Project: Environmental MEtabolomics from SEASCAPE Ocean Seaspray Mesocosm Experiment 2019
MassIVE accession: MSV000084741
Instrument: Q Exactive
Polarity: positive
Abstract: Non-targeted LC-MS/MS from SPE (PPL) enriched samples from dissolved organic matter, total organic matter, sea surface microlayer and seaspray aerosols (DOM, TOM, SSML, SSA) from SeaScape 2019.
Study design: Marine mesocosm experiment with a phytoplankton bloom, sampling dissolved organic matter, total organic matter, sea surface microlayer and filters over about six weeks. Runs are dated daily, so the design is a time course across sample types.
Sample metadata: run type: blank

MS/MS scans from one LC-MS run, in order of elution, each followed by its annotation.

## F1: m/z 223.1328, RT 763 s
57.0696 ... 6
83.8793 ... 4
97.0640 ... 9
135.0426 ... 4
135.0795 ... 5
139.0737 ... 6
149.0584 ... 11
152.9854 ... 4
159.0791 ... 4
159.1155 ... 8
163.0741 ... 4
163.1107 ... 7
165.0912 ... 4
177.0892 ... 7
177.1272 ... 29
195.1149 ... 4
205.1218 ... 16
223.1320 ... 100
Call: Composition C13H19O3+; not identified further. Confidence 0.99.
Peak assignments: 223.1320 = precursor; 205.1218 = C13H17O2+ loss of H2O; 177.1272 = C12H17O+ loss of CH2O2; 165.0912 = C10H13O2+ loss of C3H6O; 163.1107 = C11H15O+ loss of C2H4O2; 163.0741 = C10H11O2+ loss of C3H8O; 159.1155 = C12H15+ loss of CH2O2 + H2O; 159.0791 = C11H11O+ loss of C2H8O2; 135.0795 = C9H11O+ loss of C4H8O2; 97.0640 = C6H9O+ loss of C7H10O2; 57.0696 = C4H9+ loss of C9H10O3

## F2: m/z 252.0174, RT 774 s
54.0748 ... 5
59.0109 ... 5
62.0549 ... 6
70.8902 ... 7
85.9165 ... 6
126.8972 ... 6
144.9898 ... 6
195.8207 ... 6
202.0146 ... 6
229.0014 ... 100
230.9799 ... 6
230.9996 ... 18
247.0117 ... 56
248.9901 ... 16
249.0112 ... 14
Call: Unknown.

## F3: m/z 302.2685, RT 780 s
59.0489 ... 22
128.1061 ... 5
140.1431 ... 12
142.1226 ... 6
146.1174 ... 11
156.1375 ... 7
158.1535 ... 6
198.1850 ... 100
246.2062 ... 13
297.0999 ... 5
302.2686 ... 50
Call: Composition C17H36NO3+; not identified further. Confidence 0.93.
Peak assignments: 302.2686 = precursor; 246.2062 = C13H28NO3+ loss of C4H8; 198.1850 = C12H24NO+ loss of C5H12O2; 158.1535 = C9H20NO+ loss of C8H16O2; 156.1375 = C9H18NO+ loss of C8H18O2; 146.1174 = C7H16NO2+ loss of C10H20O; 142.1226 = C8H16NO+ loss of C9H20O2; 140.1431 = C9H18N+ loss of C8H18O3; 128.1061 = C7H14NO+ loss of C10H22O2; 59.0489 = C3H7O+

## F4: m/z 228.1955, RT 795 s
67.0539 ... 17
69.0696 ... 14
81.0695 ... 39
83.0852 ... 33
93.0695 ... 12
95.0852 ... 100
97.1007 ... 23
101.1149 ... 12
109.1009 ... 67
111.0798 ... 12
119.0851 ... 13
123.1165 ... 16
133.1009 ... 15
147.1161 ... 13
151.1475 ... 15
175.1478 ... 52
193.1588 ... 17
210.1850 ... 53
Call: Composition C13H26NO2+; not identified further. Likely class: Fatty Acyls. Confidence 1.00.
Peak assignments: 210.1850 = C13H24NO+ loss of H2O; 193.1588 = C13H21O+ loss of H2O + NH3; 175.1478 = C13H19+ loss of 2 H2O + NH3; 151.1475 = C11H19+ loss of C2H7NO2; 147.1161 = C11H15+ loss of C2H11NO2; 133.1009 = C10H13+ loss of C3H13NO2; 123.1165 = C9H15+ loss of C4H11NO2; 119.0851 = C9H11+ loss of C4H15NO2; 111.0798 = C7H11O+ loss of C6H15NO; 109.1009 = C8H13+ loss of C5H13NO2; 97.1007 = C7H13+ loss of C6H13NO2; 95.0852 = C7H11+ loss of C6H15NO2; 93.0695 = C7H9+ loss of C6H17NO2; 83.0852 = C6H11+ loss of C7H15NO2; 81.0695 = C6H9+ loss of C7H17NO2; 69.0696 = C5H9+ loss of C8H17NO2; 67.0539 = C5H7+ loss of C8H19NO2

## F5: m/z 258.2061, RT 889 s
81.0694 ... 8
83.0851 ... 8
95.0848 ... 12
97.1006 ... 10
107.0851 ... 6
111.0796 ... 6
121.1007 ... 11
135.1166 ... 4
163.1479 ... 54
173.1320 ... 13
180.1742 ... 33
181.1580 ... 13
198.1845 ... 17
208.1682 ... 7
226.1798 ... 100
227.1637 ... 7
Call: C14H28NO3+; most likely C14H27NO3 as [M+H]+. No structure assigned. Likely class: Fatty Acyls. Confidence 0.97.
Possible structures for C14H27NO3 [M+H]+ (probability): COC(=O)CCCCCCCCCCCC(N)=O (in silico) (9%); 14-amino-14-oxotetradecanoic acid, NC(=O)CCCCCCCCCCCCC(=O)O (in silico) (3%); none of these (88%)
Peak assignments: 227.1637 = C13H23O3+ loss of CH5N; 226.1798 = C13H24NO2+ loss of CH4O; 208.1682 = C13H22NO+ loss of CH6O2; 198.1845 = C12H24NO+ loss of C2H4O2; 181.1580 = C12H21O+ loss of C2H7NO2; 180.1742 = C12H22N+ loss of C2H6O3; 173.1320 = C13H17+ loss of CH11NO3; 163.1479 = C12H19+ loss of C2H9NO3; 135.1166 = C10H15+ loss of C4H13NO3; 121.1007 = C9H13+ loss of C5H15NO3; 111.0796 = C7H11O+ loss of C7H17NO2; 107.0851 = C8H11+ loss of C6H17NO3; 97.1006 = C7H13+ loss of C7H15NO3; 95.0848 = C7H11+ loss of C7H17NO3; 83.0851 = C6H11+ loss of C8H17NO3; 81.0694 = C6H9+ loss of C8H19NO3

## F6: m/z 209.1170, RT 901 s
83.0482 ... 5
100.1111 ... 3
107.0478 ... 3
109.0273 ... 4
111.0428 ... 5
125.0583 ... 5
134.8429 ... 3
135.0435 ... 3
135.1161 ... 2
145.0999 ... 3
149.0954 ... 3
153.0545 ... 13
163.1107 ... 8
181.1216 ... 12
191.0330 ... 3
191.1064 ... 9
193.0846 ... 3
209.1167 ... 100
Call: Composition C12H17O3+; not identified further. Confidence 0.99.
Peak assignments: 209.1167 = precursor; 193.0846 = C11H13O3+ loss of CH4; 191.1064 = C12H15O2+ loss of H2O; 181.1216 = C11H17O2+ loss of CO; 163.1107 = C11H15O+ loss of CH2O2; 153.0545 = C8H9O3+ loss of C4H8; 149.0954 = C10H13O+ loss of C2H4O2; 145.0999 = C11H13+ loss of CH2O2 + H2O; 135.1161 = C10H15+ loss of C2H2O3; 135.0435 = C8H7O2+ loss of C4H10O; 109.0273 = C6H5O2+ loss of C6H12O; 83.0482 = C5H7O+ loss of C7H10O2

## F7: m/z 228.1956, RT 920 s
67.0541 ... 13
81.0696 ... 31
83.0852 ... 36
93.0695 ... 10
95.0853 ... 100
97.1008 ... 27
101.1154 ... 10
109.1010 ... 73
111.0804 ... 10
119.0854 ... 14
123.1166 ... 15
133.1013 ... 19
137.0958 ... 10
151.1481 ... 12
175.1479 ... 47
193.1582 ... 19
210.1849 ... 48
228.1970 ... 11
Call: Composition C13H26NO2+; not identified further. Likely class: Fatty Acyls. Confidence 1.00.
Peak assignments: 228.1970 = precursor; 210.1849 = C13H24NO+ loss of H2O; 193.1582 = C13H21O+ loss of H2O + NH3; 175.1479 = C13H19+ loss of 2 H2O + NH3; 151.1481 = C11H19+ loss of C2H7NO2; 133.1013 = C10H13+ loss of C3H13NO2; 123.1166 = C9H15+ loss of C4H11NO2; 119.0854 = C9H11+ loss of C4H15NO2; 111.0804 = C7H11O+ loss of C6H15NO; 109.1010 = C8H13+ loss of C5H13NO2; 97.1008 = C7H13+ loss of C6H13NO2; 95.0853 = C7H11+ loss of C6H15NO2; 93.0695 = C7H9+ loss of C6H17NO2; 83.0852 = C6H11+ loss of C7H15NO2; 81.0696 = C6H9+ loss of C7H17NO2; 67.0541 = C5H7+ loss of C8H19NO2

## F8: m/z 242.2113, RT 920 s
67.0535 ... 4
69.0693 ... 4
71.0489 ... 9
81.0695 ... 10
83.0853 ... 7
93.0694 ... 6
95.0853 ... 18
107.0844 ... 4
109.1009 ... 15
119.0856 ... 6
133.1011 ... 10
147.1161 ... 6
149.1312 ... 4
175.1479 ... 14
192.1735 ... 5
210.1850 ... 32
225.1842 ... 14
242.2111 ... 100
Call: Composition C14H28NO2+; not identified further. Confidence 1.00.
Peak assignments: 242.2111 = precursor; 225.1842 = C14H25O2+ loss of NH3; 210.1850 = C13H24NO+ loss of CH4O; 192.1735 = C13H22N+ loss of CH6O2; 175.1479 = C13H19+ loss of CH9NO2; 149.1312 = C11H17+ loss of C3H11NO2; 147.1161 = C11H15+ loss of C3H13NO2; 133.1011 = C10H13+ loss of C4H15NO2; 119.0856 = C9H11+ loss of C5H17NO2; 109.1009 = C8H13+ loss of C6H15NO2; 107.0844 = C8H11+ loss of C6H17NO2; 95.0853 = C7H11+ loss of C7H17NO2; 93.0694 = C7H9+ loss of C7H19NO2; 83.0853 = C6H11+ loss of C8H17NO2; 81.0695 = C6H9+ loss of C8H19NO2; 71.0489 = C4H7O+ loss of C10H21NO; 69.0693 = C5H9+ loss of C9H19NO2; 67.0535 = C5H7+ loss of C9H21NO2

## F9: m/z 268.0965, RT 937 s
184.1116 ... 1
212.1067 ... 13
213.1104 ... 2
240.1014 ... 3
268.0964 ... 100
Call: Composition C16H14NO3+; not identified further. Likely class: Coumarins and derivatives. Confidence 0.99.
Possible structures for C16H15NO4 [M+H-H2O]+ (probability): Coumarin 343, O=C(O)c1cc2cc3c4c(c2oc1=O)CCCN4CCC3 (30%); none of these (70%)
Peak assignments: 268.0964 = precursor; 240.1014 = C15H14NO2+ loss of CO; 212.1067 = C14H14NO+ loss of C2O2; 184.1116 = C13H14N+ loss of C3O3

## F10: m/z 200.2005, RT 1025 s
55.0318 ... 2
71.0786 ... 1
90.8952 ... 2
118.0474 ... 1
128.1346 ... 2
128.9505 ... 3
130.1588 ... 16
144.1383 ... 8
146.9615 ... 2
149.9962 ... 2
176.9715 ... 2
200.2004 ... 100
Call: C12H26NO+; most likely C12H25NO as [M+H]+. No structure assigned. Confidence 0.94.
Possible structures for C12H25NO [M+H]+ (probability): N,N-dibutylbutanamide, CCCCN(CCCC)C(=O)CCC (13%); N,N-dibutyl-2-methylpropanamide, CCCCN(CCCC)C(=O)C(C)C (8%); none of these (79%)
Peak assignments: 200.2004 = precursor; 144.1383 = C8H18NO+ loss of C4H8; 130.1588 = C8H20N+ loss of C4H6O

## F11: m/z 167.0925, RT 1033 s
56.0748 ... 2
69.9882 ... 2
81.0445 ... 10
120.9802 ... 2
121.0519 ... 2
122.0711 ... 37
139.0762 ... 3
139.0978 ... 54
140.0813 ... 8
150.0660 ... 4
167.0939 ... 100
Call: Not annotated.

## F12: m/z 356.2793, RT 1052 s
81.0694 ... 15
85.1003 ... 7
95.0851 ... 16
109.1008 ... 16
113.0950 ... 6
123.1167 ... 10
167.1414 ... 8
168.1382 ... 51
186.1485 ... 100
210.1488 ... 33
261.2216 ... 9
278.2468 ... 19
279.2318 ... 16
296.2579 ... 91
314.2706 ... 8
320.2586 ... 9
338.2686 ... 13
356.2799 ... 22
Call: Composition C20H38NO4+; not identified further. Confidence 0.98.
Peak assignments: 356.2799 = precursor; 338.2686 = C20H36NO3+ loss of H2O; 320.2586 = C20H34NO2+ loss of 2 H2O; 296.2579 = C18H34NO2+ loss of C2H4O2; 279.2318 = C18H31O2+ loss of C2H7NO2; 278.2468 = C18H32NO+ loss of C2H6O3; 261.2216 = C18H29O+ loss of C2H9NO3; 210.1488 = C12H20NO2+ loss of C8H18O2; 186.1485 = C10H20NO2+ loss of C10H18O2; 168.1382 = C10H18NO+ loss of C10H20O3; 123.1167 = C9H15+; 113.0950 = C7H13O+; 109.1008 = C8H13+; 95.0851 = C7H11+; 85.1003 = C6H13+; 81.0694 = C6H9+

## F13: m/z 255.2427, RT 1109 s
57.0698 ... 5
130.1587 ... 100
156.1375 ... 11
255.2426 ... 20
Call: C15H31N2O+; most likely C15H30N2O as [M+H]+. No structure assigned. Likely class: Organic carbonic acids and derivatives. Confidence 0.97.
Possible structures for C15H30N2O [M+H]+ (probability): 1,1-dibutyl-3-cyclohexylurea, CCCCN(CCCC)C(=O)NC1CCCCC1 (32%); 3-cyclohexyl-1,1-bis(2-methylpropyl)urea, CC(C)CN(CC(C)C)C(=O)NC1CCCCC1 (17%); none of these (51%)
Peak assignments: 255.2426 = precursor; 156.1375 = C9H18NO+ loss of C6H13N; 130.1587 = C8H20N+ loss of C7H11NO; 57.0698 = C4H9+ loss of C11H22N2O

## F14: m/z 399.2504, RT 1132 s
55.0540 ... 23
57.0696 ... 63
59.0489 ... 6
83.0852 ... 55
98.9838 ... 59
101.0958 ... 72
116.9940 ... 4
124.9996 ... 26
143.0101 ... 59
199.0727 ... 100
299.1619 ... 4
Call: Level 2: Tri(butoxyethyl)phosphate | C18H39O7P | [M+H]+ | CCCCOCCOP(=O)(OCCOCCCC)OCCOCCCC.
Peak assignments: 299.1619 = C12H28O6P+ loss of C6H12O; 199.0727 = C6H16O5P+; 143.0101 = C2H8O5P+; 124.9996 = C2H6O4P+; 101.0958 = C6H13O+; 98.9838 = H4O4P+; 83.0852 = C6H11+; 59.0489 = C3H7O+; 57.0696 = C4H9+; 55.0540 = C4H7+

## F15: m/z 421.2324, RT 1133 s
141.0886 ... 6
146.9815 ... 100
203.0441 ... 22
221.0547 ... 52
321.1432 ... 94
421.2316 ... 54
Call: C18H39NaO7P+; most likely C18H39O7P as [M+Na]+. No structure assigned. Likely class: Organic phosphoric acids and derivatives. Confidence 1.00.
Possible structures for C18H39O7P [M+Na]+ (probability): Tri(butoxyethyl)phosphate, CCCCOCCOP(=O)(OCCOCCCC)OCCOCCCC (17%); none of these (83%)
Peak assignments: 421.2316 = precursor; 321.1432 = C12H27NaO6P+ loss of C6H12O; 221.0547 = C6H15NaO5P+; 203.0441 = C6H13NaO4P+; 146.9815 = C2H5NaO4P+; 141.0886 = C6H14NaO2+

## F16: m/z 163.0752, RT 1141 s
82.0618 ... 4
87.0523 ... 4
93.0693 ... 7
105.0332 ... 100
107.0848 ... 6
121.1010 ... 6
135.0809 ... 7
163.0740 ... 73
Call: Composition C10H11O2+; not identified further. Confidence 1.00.
Possible structures for C10H10O2 [M+H]+ (probability): Allyl benzoate, C=CCOC(=O)c1ccccc1 (38%); Benzoylacetone, CC(=O)CC(=O)c1ccccc1 (10%); cyclopropyl benzoate, O=C(OC1CC1)c1ccccc1 (6%); none of these (46%)
Peak assignments: 163.0740 = precursor; 135.0809 = C9H11O+ loss of CO; 107.0848 = C8H11+ loss of C2O2; 105.0332 = C7H5O+ loss of C3H6O; 93.0693 = C7H9+ loss of C3H2O2

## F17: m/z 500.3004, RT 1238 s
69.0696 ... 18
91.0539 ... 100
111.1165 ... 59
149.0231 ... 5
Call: Composition C29H42NO6+; not identified further. Likely class: Benzene and substituted derivatives. Confidence 0.98.
Peak assignments: 149.0231 = C8H5O3+; 111.1165 = C8H15+; 91.0539 = C7H7+; 69.0696 = C5H9+

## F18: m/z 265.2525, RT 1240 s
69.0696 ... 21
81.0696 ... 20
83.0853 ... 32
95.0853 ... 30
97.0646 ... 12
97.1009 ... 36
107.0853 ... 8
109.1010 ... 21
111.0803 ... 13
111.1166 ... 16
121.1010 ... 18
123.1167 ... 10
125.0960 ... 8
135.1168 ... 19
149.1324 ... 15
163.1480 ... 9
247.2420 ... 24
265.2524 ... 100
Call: Composition C18H33O+; not identified further. Confidence 1.00.
Peak assignments: 265.2524 = precursor; 247.2420 = C18H31+ loss of H2O; 163.1480 = C12H19+ loss of C6H14O; 149.1324 = C11H17+ loss of C7H16O; 135.1168 = C10H15+ loss of C8H18O; 125.0960 = C8H13O+ loss of C10H20; 123.1167 = C9H15+ loss of C9H18O; 121.1010 = C9H13+ loss of C9H20O; 111.1166 = C8H15+ loss of C10H18O; 111.0803 = C7H11O+ loss of C11H22; 109.1010 = C8H13+ loss of C10H20O; 107.0853 = C8H11+ loss of C10H22O; 97.1009 = C7H13+ loss of C11H20O; 97.0646 = C6H9O+ loss of C12H24; 95.0853 = C7H11+ loss of C11H22O; 83.0853 = C6H11+ loss of C12H22O; 81.0696 = C6H9+ loss of C12H24O; 69.0696 = C5H9+ loss of C13H24O

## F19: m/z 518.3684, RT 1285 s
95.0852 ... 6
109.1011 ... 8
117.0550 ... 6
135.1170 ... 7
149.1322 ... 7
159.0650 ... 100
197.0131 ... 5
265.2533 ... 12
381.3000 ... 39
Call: C27H52NO8+; most likely C27H48O8 as [M+NH4]+. No structure assigned. Confidence 0.96.
Possible structures for C27H48O8 [M+NH4]+ (probability): 2,3-diacetyloxypropyl 12-acetyloxyoctadecanoate, CCCCCCC(CCCCCCCCCCC(=O)OCC(COC(C)=O)OC(C)=O)OC(C)=O (45%); 1,3-diacetyloxypropan-2-yl 12-acetyloxyoctadecanoate, CCCCCCC(CCCCCCCCCCC(=O)OC(COC(C)=O)COC(C)=O)OC(C)=O (7%); CCCCCCCC(CCCCCCCCCC(=O)OCC(COC(C)=O)OC(C)=O)OC(C)=O (6%); 2,3-diacetyloxypropyl 9-acetyloxyoctadecanoate, CCCCCCCCCC(CCCCCCCC(=O)OCC(COC(C)=O)OC(C)=O)OC(C)=O (4%); 1,3-diacetyloxypropan-2-yl 10-acetyloxyoctadecanoate, CCCCCCCCC(CCCCCCCCC(=O)OC(COC(C)=O)COC(C)=O)OC(C)=O (3%); none of these (35%)
Peak assignments: 381.3000 = C23H41O4+ loss of C4H11NO4; 159.0650 = C7H11O4+; 149.1322 = C11H17+; 135.1170 = C10H15+; 117.0550 = C5H9O3+; 109.1011 = C8H13+; 95.0852 = C7H11+

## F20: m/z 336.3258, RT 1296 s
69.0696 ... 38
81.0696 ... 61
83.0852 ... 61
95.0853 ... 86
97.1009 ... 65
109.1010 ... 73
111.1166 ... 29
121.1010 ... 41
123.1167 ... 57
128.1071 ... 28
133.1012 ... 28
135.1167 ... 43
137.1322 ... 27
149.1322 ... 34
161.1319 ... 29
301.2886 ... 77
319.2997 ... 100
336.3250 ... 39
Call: C22H42NO+; most likely C22H41NO as [M+H]+. No structure assigned. Confidence 0.94.
Peak assignments: 336.3250 = precursor; 319.2997 = C22H39O+ loss of NH3; 301.2886 = C22H37+ loss of H2O + NH3; 161.1319 = C12H17+ loss of C10H25NO; 149.1322 = C11H17+ loss of C11H25NO; 137.1322 = C10H17+ loss of C12H25NO; 135.1167 = C10H15+; 133.1012 = C10H13+; 128.1071 = C7H14NO+; 123.1167 = C9H15+; 121.1010 = C9H13+; 111.1166 = C8H15+; 109.1010 = C8H13+; 97.1009 = C7H13+; 95.0853 = C7H11+; 83.0852 = C6H11+; 81.0696 = C6H9+; 69.0696 = C5H9+

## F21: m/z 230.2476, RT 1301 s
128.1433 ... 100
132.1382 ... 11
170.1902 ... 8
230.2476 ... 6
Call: Composition C14H32NO+; not identified further. Confidence 0.99.
Peak assignments: 230.2476 = precursor; 170.1902 = C11H24N+ loss of C3H8O; 132.1382 = C7H18NO+ loss of C7H14; 128.1433 = C8H18N+ loss of C6H14O

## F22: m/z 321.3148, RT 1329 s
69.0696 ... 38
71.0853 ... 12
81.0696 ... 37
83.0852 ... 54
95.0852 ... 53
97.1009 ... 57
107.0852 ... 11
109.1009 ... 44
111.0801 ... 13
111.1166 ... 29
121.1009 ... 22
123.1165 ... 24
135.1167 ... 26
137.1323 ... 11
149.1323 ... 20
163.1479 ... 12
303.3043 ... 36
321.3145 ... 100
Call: Composition C22H41O+; not identified further. Likely class: Fatty Acyls. Confidence 1.00.
Peak assignments: 321.3145 = precursor; 303.3043 = C22H39+ loss of H2O; 163.1479 = C12H19+ loss of C10H22O; 149.1323 = C11H17+ loss of C11H24O; 137.1323 = C10H17+ loss of C12H24O; 135.1167 = C10H15+ loss of C12H26O; 123.1165 = C9H15+ loss of C13H26O; 121.1009 = C9H13+; 111.1166 = C8H15+; 111.0801 = C7H11O+; 109.1009 = C8H13+; 107.0852 = C8H11+; 97.1009 = C7H13+; 95.0852 = C7H11+; 83.0852 = C6H11+; 81.0696 = C6H9+; 71.0853 = C5H11+; 69.0696 = C5H9+

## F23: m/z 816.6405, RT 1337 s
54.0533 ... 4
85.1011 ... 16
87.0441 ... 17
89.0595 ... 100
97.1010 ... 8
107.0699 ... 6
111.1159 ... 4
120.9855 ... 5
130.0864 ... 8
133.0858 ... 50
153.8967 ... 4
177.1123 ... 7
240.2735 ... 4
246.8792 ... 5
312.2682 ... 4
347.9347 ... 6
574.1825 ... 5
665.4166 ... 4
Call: C42H90NO13+; most likely C42H86O13 as [M+NH4]+. No structure assigned. Likely class: Organooxygen compounds. Confidence 0.93.
Possible structures for C42H86O13 [M+NH4]+ (probability): CCCCCCCCCCCCCCCCCCOCCOCCOCCOCCOCCOCCOCCOCCOCCOCCOCCOCCO (48%); CCCCCCCCC(CCCCCCCC)COCCOCCOCCOCCOCCOCCOCCOCCOCCOCCOCCOCCO (3%); none of these (49%)
Peak assignments: 312.2682 = C22H34N+; 177.1123 = C8H17O4+; 133.0858 = C6H13O3+; 111.1159 = C8H15+; 107.0699 = C4H11O3+; 97.1010 = C7H13+; 89.0595 = C4H9O2+; 87.0441 = C4H7O2+; 85.1011 = C6H13+

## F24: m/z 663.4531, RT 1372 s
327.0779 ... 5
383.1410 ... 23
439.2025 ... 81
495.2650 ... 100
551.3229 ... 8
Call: No annotation.

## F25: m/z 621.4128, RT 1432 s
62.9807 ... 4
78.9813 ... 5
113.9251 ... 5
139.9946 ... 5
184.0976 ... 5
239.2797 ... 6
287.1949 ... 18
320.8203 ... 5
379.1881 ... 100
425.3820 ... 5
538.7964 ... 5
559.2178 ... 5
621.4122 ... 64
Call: Unassigned.

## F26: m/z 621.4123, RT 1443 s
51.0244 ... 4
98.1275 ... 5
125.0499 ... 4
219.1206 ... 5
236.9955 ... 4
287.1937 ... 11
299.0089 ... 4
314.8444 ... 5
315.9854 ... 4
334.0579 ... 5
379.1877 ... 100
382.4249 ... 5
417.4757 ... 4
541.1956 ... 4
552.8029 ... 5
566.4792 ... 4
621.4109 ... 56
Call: Unknown.

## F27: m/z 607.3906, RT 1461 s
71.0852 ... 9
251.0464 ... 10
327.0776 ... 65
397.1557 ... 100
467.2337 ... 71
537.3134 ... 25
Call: C38H56O4P+; most likely C38H55O4P as [M+H]+. No structure assigned. Likely class: Organic phosphoric acids and derivatives. Confidence 0.96.
Possible structures for C38H55O4P [M+H]+ (probability): CCC(C)(C)c1ccc(OP(=O)(Oc2ccccc2)Oc2ccc(C(C)(C)CC)cc2C(C)(C)CC)c(C(C)(C)CC)c1 (in silico) (11%); CCC(C)(C)c1ccc(OP(=O)(Oc2ccc(C(C)(C)CC)cc2)Oc2ccc(C(C)(C)CC)cc2C(C)(C)CC)cc1 (in silico) (5%); none of these (84%)
Peak assignments: 537.3134 = C33H46O4P+ loss of C5H10; 467.2337 = C28H36O4P+ loss of C10H20; 397.1557 = C23H26O4P+; 327.0776 = C18H16O4P+; 251.0464 = C12H12O4P+; 71.0852 = C5H11+

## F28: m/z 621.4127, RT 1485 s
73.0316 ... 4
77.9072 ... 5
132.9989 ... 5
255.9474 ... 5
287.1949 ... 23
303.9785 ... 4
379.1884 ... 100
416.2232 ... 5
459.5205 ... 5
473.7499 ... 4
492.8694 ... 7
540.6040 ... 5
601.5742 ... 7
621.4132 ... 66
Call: No annotation.

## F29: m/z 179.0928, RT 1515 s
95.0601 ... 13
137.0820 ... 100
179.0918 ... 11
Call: Composition C8H11N4O+; not identified further. Confidence 1.00.
Peak assignments: 179.0918 = precursor; 137.0820 = C6H9N4+ loss of C2H2O; 95.0601 = C5H7N2+ loss of C3H4N2O
